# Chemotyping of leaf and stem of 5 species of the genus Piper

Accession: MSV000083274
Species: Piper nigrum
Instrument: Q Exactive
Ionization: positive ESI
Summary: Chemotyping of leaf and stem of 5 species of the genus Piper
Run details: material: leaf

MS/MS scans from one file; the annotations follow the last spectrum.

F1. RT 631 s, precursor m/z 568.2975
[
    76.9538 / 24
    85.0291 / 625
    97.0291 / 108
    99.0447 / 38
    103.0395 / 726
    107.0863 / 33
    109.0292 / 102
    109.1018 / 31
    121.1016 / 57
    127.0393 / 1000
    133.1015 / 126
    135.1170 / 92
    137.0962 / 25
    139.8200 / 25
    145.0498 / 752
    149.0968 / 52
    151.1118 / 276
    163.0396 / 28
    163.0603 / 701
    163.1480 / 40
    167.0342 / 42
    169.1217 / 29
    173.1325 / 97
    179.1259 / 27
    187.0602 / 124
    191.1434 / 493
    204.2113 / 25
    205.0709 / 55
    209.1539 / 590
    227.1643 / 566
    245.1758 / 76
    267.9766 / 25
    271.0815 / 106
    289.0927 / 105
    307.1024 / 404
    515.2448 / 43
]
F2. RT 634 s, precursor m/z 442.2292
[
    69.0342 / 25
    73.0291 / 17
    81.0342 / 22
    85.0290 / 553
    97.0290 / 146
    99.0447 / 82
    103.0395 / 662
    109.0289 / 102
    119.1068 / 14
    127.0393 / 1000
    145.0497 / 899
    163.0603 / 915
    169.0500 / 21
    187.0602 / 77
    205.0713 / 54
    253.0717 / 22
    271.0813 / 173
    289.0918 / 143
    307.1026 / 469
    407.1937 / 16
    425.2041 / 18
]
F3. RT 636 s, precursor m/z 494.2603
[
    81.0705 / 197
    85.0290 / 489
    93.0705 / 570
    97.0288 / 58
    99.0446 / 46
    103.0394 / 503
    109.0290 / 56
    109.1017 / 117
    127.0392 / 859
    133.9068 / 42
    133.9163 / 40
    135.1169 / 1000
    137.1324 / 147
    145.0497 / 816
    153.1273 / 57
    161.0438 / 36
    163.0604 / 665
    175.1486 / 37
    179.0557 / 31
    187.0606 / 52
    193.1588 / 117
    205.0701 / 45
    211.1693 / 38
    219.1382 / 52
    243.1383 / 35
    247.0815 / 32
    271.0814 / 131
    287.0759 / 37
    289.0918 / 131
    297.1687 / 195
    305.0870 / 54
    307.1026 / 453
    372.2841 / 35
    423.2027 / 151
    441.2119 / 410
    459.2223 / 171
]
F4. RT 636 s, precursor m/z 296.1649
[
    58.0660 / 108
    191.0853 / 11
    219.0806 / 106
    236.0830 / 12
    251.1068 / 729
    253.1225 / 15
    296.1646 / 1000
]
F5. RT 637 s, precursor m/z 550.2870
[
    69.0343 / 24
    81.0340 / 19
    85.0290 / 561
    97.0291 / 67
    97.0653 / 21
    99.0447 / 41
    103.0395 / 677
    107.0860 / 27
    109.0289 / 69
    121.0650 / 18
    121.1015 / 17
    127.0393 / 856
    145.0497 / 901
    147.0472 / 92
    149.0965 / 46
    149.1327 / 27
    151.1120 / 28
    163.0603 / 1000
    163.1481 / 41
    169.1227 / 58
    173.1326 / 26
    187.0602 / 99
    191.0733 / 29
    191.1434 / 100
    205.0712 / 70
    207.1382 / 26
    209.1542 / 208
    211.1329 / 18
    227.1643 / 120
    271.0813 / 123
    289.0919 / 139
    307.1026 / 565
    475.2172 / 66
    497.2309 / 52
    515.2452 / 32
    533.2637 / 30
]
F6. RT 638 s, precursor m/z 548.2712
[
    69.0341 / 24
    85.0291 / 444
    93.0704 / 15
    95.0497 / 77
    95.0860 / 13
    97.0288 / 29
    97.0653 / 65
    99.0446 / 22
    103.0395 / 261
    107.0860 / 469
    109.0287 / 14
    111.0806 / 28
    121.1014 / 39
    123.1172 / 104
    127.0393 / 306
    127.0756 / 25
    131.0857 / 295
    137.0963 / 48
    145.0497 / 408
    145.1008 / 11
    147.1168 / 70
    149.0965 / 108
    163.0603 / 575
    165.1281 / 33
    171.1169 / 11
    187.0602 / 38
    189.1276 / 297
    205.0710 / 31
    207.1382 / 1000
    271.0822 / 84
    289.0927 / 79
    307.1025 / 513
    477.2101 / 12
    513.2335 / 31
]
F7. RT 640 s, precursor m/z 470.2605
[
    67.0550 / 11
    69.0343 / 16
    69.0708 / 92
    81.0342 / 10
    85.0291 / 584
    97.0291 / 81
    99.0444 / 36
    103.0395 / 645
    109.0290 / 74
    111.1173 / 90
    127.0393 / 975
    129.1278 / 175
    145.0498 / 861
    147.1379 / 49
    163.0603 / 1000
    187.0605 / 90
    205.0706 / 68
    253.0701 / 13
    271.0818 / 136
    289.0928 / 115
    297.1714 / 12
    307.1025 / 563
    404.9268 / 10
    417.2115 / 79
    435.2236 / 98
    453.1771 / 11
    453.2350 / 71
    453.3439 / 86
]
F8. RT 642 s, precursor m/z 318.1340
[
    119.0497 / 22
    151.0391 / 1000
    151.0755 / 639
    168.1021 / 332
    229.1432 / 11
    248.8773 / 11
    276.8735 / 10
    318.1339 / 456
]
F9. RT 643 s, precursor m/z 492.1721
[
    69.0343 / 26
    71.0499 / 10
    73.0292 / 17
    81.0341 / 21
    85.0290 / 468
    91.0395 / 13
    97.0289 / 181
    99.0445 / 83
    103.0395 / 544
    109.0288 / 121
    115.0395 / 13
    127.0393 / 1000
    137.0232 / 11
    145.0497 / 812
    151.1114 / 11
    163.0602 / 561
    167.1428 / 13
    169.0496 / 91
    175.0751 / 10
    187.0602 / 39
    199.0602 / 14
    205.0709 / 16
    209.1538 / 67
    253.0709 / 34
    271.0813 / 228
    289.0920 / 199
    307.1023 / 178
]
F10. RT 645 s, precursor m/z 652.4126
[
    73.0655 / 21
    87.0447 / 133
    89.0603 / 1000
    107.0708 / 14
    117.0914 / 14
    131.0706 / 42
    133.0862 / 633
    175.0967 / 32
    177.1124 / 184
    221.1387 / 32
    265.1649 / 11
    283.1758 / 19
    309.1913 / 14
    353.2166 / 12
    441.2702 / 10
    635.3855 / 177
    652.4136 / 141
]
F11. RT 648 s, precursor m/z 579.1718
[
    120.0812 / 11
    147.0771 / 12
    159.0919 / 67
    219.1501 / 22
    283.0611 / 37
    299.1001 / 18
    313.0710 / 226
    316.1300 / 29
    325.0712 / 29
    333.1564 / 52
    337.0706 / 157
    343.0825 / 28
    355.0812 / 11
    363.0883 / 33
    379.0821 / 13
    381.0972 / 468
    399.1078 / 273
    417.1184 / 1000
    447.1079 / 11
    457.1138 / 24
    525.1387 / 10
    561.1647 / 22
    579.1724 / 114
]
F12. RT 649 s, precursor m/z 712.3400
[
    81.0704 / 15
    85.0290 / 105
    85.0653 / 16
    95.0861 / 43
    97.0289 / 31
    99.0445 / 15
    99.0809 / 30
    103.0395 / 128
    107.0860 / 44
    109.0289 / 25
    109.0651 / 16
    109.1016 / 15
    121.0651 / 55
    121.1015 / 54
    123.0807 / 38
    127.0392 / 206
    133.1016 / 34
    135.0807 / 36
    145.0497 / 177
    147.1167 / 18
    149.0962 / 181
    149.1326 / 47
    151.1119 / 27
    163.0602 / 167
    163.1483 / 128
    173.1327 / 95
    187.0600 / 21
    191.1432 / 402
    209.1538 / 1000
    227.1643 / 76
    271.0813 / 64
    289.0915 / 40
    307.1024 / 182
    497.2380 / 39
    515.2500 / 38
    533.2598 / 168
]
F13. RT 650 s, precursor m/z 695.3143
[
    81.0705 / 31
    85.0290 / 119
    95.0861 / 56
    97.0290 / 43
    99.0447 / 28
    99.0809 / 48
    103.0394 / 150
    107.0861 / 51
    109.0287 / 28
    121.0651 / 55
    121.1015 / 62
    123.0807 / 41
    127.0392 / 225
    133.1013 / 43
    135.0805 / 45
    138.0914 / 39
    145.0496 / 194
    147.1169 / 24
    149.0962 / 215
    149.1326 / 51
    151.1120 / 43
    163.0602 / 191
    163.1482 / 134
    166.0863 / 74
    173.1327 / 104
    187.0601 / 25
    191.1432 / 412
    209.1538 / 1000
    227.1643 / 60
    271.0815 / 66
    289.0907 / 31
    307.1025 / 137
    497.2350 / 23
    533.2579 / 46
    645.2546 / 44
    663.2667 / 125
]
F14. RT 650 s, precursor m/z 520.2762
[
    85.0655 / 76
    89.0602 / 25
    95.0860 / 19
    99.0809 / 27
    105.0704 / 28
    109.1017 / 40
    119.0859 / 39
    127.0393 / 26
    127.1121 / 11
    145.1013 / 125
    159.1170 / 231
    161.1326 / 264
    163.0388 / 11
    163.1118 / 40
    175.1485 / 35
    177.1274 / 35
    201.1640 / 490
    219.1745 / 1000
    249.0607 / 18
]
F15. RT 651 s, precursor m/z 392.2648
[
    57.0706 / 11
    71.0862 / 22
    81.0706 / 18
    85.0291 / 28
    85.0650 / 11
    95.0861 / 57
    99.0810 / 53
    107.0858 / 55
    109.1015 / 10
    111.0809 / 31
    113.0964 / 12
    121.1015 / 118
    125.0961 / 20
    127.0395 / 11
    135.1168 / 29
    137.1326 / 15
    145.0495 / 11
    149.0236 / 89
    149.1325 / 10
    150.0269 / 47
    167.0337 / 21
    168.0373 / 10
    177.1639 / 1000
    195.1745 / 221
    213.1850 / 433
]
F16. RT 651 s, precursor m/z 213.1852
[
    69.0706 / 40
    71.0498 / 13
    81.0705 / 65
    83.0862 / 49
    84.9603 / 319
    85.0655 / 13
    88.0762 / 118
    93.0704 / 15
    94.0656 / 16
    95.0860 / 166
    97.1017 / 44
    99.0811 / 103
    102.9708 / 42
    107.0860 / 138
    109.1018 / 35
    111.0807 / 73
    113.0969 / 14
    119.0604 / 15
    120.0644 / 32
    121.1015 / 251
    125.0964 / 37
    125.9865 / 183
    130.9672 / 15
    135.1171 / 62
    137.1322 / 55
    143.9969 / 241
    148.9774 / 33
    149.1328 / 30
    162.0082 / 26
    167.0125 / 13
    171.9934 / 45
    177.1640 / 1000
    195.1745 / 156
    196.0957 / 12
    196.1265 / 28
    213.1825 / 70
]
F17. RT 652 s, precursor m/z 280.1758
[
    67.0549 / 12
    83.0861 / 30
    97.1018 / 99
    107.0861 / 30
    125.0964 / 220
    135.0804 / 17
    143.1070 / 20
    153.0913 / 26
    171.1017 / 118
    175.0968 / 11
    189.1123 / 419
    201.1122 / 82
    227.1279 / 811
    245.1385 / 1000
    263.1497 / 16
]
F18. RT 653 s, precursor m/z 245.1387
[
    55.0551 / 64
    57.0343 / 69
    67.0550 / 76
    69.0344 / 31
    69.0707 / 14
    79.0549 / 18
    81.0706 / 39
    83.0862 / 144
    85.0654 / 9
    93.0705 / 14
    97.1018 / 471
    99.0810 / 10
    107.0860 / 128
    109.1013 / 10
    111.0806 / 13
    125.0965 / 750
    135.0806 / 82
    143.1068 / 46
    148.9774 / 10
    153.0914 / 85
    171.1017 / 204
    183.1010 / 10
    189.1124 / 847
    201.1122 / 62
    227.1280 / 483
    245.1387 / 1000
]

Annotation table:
F1 (568.2975): Likely formula C25H42O13 ([M+NH4]+, ion C25H46NO13+).
Fragment ions: 307.1024: C12H19O9+; 289.0927: C12H17O8+; 271.0815: C12H15O7+; 245.1758: C13H25O4+; 227.1643: C13H23O3+; 209.1539: C13H21O2+; 205.0709: C8H13O6+; 191.1434: C13H19O+; 187.0602: C8H11O5+; 173.1325: C13H17+; 167.0342: C8H7O4+; 163.0603: C6H11O5+; 151.1118: C10H15O+; 149.0968: C10H13O+; 145.0498: C6H9O4+; 135.1170: C10H15+; 133.1015: C10H13+; 127.0393: C6H7O3+; 121.1016: C9H13+; 109.0292: C6H5O2+; 103.0395: C4H7O3+; 97.0291: C5H5O2+; 85.0291: C4H5O2+
F2 (442.2292): Likely formula C18H32O11 ([M+NH4]+, ion C18H36NO11+). Estimated probability 0.99.
Fragment ions: 205.0713: C8H13O6+; 187.0602: C8H11O5+; 163.0603: C6H11O5+; 145.0497: C6H9O4+; 127.0393: C6H7O3+; 109.0289: C6H5O2+; 103.0395: C4H7O3+; 99.0447: C5H7O2+; 97.0290: C5H5O2+; 85.0290: C4H5O2+
F3 (494.2603): Likely formula C22H36O11 ([M+NH4]+, ion C22H40NO11+). Estimated probability 0.96.
Fragment ions: 459.2223: C22H35O10+; 441.2119: C22H33O9+; 423.2027: C22H31O8+; 307.1026: C12H19O9+; 305.0870: C12H17O9+; 289.0918: C12H17O8+; 271.0814: C12H15O7+; 219.1382: C14H19O2+; 205.0701: C8H13O6+; 193.1588: C13H21O+; 187.0606: C8H11O5+; 163.0604: C6H11O5+; 153.1273: C10H17O+; 145.0497: C6H9O4+; 137.1324: C10H17+; 135.1169: C10H15+; 127.0392: C6H7O3+; 109.1017: C8H13+; 109.0290: C6H5O2+; 103.0394: C4H7O3+; 99.0446: C5H7O2+; 97.0288: C5H5O2+; 93.0705: C7H9+; 85.0290: C4H5O2+; 81.0705: C6H9+
F4 (296.1649): Likely formula C19H22NO2 ([M]+, ion C19H22NO2+). Likely class: Aporphines.
Fragment ions: 296.1646: C19H22NO2+ (precursor); 251.1068: C17H15O2+; 219.0806: C16H11O+; 58.0660: C3H8N+
Structure candidates for C19H22NO2 [M]+, most likely first: COc1ccc2c(c1O)-c1cccc3c1C(C2)[N+](C)(C)CC3 (0.14); COc1cc2c3c(c1O)-c1ccccc1CC3[N+](C)(C)CC2 (in silico) (0.12); Annonamine, COc1c(O)cc2c3c1-c1ccccc1CC3[N+](C)(C)CC2 (0.08); none of these (0.66)
F5 (550.2870): Likely formula C25H40O12 ([M+NH4]+, ion C25H44NO12+).
Fragment ions: 475.2172: C22H35O11+; 307.1026: C12H19O9+; 289.0919: C12H17O8+; 271.0813: C12H15O7+; 227.1643: C13H23O3+; 209.1542: C13H21O2+; 205.0712: C8H13O6+; 191.1434: C13H19O+; 187.0602: C8H11O5+; 169.1227: C10H17O2+; 163.1481: C12H19+; 163.0603: C6H11O5+; 149.0965: C10H13O+; 145.0497: C6H9O4+; 127.0393: C6H7O3+; 109.0289: C6H5O2+; 103.0395: C4H7O3+; 99.0447: C5H7O2+; 97.0291: C5H5O2+; 85.0290: C4H5O2+
F6 (548.2712): Likely formula C25H38O12 ([M+NH4]+, ion C25H42NO12+). Estimated probability 0.99.
Fragment ions: 307.1025: C12H19O9+; 289.0927: C12H17O8+; 271.0822: C12H15O7+; 207.1382: C13H19O2+; 189.1276: C13H17O+; 163.0603: C6H11O5+; 149.0965: C10H13O+; 147.1168: C11H15+; 145.0497: C6H9O4+; 137.0963: C9H13O+; 131.0857: C10H11+; 127.0393: C6H7O3+; 123.1172: C9H15+; 107.0860: C8H11+; 103.0395: C4H7O3+; 97.0653: C6H9O+; 95.0497: C6H7O+; 85.0291: C4H5O2+
Structure candidates for C25H38O12 [M+NH4]+, most likely first: CC1=CC(=O)CC(C)(C)C1(O)C=CC(C)OC1OC(COC(=O)CC(C)(O)CC(=O)O)C(O)C(O)C1O (0.15); CC(=O)C=C=C1C(C)(C)CC(O)CC1(C)OC1OC(COC(=O)CC(C)(O)CC(=O)O)C(O)C(O)C1O (in silico) (0.06); none of these (0.79)
F7 (470.2605): Composition C20H40NO11+; not identified further. This ion alone may not settle the call.
Fragment ions: 453.2350: C20H37O11+; 435.2236: C20H35O10+; 417.2115: C20H33O9+; 205.0706: C8H13O6+; 187.0605: C8H11O5+; 163.0603: C6H11O5+; 147.1379: C8H19O2+; 145.0498: C6H9O4+; 129.1278: C8H17O+; 127.0393: C6H7O3+; 111.1173: C8H15+; 109.0290: C6H5O2+; 103.0395: C4H7O3+; 97.0291: C5H5O2+; 85.0291: C4H5O2+; 69.0708: C5H9+
F8 (318.1340): Composition C17H20NO5+; not identified further. Likely class: Phenols.
Fragment ions: 318.1339: C17H20NO5+ (precursor); 168.1021: C9H14NO2+; 151.0755: C9H11O2+; 151.0391: C8H7O3+
F9 (492.1721): Likely formula C20H26O13 ([M+NH4]+, ion C20H30NO13+). Estimated probability 1.00.
Fragment ions: 307.1023: C12H19O9+; 289.0920: C12H17O8+; 271.0813: C12H15O7+; 209.1538: C13H21O2+; 169.0496: C8H9O4+; 163.0602: C6H11O5+; 145.0497: C6H9O4+; 127.0393: C6H7O3+; 109.0288: C6H5O2+; 103.0395: C4H7O3+; 99.0445: C5H7O2+; 97.0289: C5H5O2+; 85.0290: C4H5O2+
F10 (652.4126): Tentative: HO-PEG14-OH (C28H58O15, [M+NH4]+), OCCOCCOCCOCCOCCOCCOCCOCCOCCOCCOCCOCCOCCOCCO, or a close isomer.
Fragment ions: 652.4136: C28H62NO15+ (precursor); 635.3855: C28H59O15+; 221.1387: C10H21O5+; 177.1124: C8H17O4+; 175.0967: C8H15O4+; 133.0862: C6H13O3+; 131.0706: C6H11O3+; 117.0914: C6H13O2+; 89.0603: C4H9O2+; 87.0447: C4H7O2+; 73.0655: C4H9O+
F11 (579.1718): Likely formula C27H30O14 ([M+H]+, ion C27H31O14+). Likely class: Flavonoids.
Fragment ions: 579.1724: C27H31O14+ (precursor); 417.1184: C21H21O9+; 399.1078: C21H19O8+; 381.0972: C21H17O7+; 337.0706: C19H13O6+; 313.0710: C17H13O6+
F12 (712.3400): Likely formula C31H50O17 ([M+NH4]+, ion C31H54NO17+).
Fragment ions: 533.2598: C25H41O12+; 307.1024: C12H19O9+; 271.0813: C12H15O7+; 227.1643: C13H23O3+; 209.1538: C13H21O2+; 191.1432: C13H19O+; 173.1327: C13H17+; 163.1483: C12H19+; 163.0602: C6H11O5+; 149.1326: C11H17+; 149.0962: C10H13O+; 145.0497: C6H9O4+; 127.0392: C6H7O3+; 121.1015: C9H13+; 121.0651: C8H9O+; 107.0860: C8H11+; 103.0395: C4H7O3+; 95.0861: C7H11+; 85.0290: C4H5O2+
F13 (695.3143): Likely formula C31H50O17 ([M+H]+, ion C31H51O17+). Likely class: Saccharolipids. Estimated probability 0.91.
Fragment ions: 307.1025: C12H19O9+; 271.0815: C12H15O7+; 227.1643: C13H23O3+; 209.1538: C13H21O2+; 191.1432: C13H19O+; 173.1327: C13H17+; 163.1482: C12H19+; 163.0602: C6H11O5+; 151.1120: C10H15O+; 149.1326: C11H17+; 149.0962: C10H13O+; 145.0496: C6H9O4+; 135.0805: C9H11O+; 133.1013: C10H13+; 127.0392: C6H7O3+; 123.0807: C8H11O+; 121.1015: C9H13+; 121.0651: C8H9O+; 107.0861: C8H11+; 103.0394: C4H7O3+; 99.0809: C6H11O+; 97.0290: C5H5O2+; 95.0861: C7H11+; 85.0290: C4H5O2+
F14 (520.2762): Likely formula C24H38O11 ([M+NH4]+, ion C24H42NO11+). Likely class: Prenol lipids. Estimated probability 0.97.
Fragment ions: 219.1745: C15H23O+; 201.1640: C15H21+; 163.1118: C11H15O+; 161.1326: C12H17+; 159.1170: C12H15+; 145.1013: C11H13+; 85.0655: C5H9O+
F15 (392.2648): Likely formula C19H34O7 ([M+NH4]+, ion C19H38NO7+).
Fragment ions: 213.1850: C13H25O2+; 195.1745: C13H23O+; 177.1639: C13H21+; 149.0236: C8H5O3+; 121.1015: C9H13+; 107.0858: C8H11+; 99.0810: C6H11O+; 95.0861: C7H11+
Structure candidates for C19H34O7 [M+NH4]+, most likely first: Tsangane L 3-glucoside, CC1=C(CCC(C)O)C(C)(C)CC(OC2OC(CO)C(O)C(O)C2O)C1 (0.20); CC(CCC1C(C)CC(=O)CC1(C)C)OC1OC(CO)C(O)C(O)C1O (0.06); CC(CCC12OC1(C)CCCC2(C)C)OC1OC(CO)C(O)C(O)C1O (in silico) (0.05); none of these (0.69)
F16 (213.1852): Likely formula C13H24O2 ([M+H]+, ion C13H25O2+). Estimated probability 0.97.
Fragment ions: 195.1745: C13H23O+; 177.1640: C13H21+; 137.1322: C10H17+; 135.1171: C10H15+; 111.0807: C7H11O+; 107.0860: C8H11+; 99.0811: C6H11O+; 97.1017: C7H13+; 95.0860: C7H11+; 83.0862: C6H11+; 81.0705: C6H9+
F17 (280.1758): Likely formula C12H22O6 ([M+NH4]+, ion C12H26NO6+). Estimated probability 0.98.
Fragment ions: 245.1385: C12H21O5+; 227.1279: C12H19O4+; 201.1122: C10H17O4+; 189.1123: C9H17O4+; 171.1017: C9H15O3+; 125.0964: C8H13O+; 97.1018: C7H13+
F18 (245.1387): Composition C12H21O5+; not identified further. May be an in-source fragment of F17.
Fragment ions: 245.1387: C12H21O5+ (precursor); 227.1280: C12H19O4+; 201.1122: C10H17O4+; 189.1124: C9H17O4+; 171.1017: C9H15O3+; 153.0914: C9H13O2+; 143.1068: C8H15O2+; 135.0806: C9H11O+; 125.0965: C8H13O+; 107.0860: C8H11+; 97.1018: C7H13+; 83.0862: C6H11+; 81.0706: C6H9+; 67.0550: C5H7+; 57.0343: C3H5O+; 55.0551: C4H7+
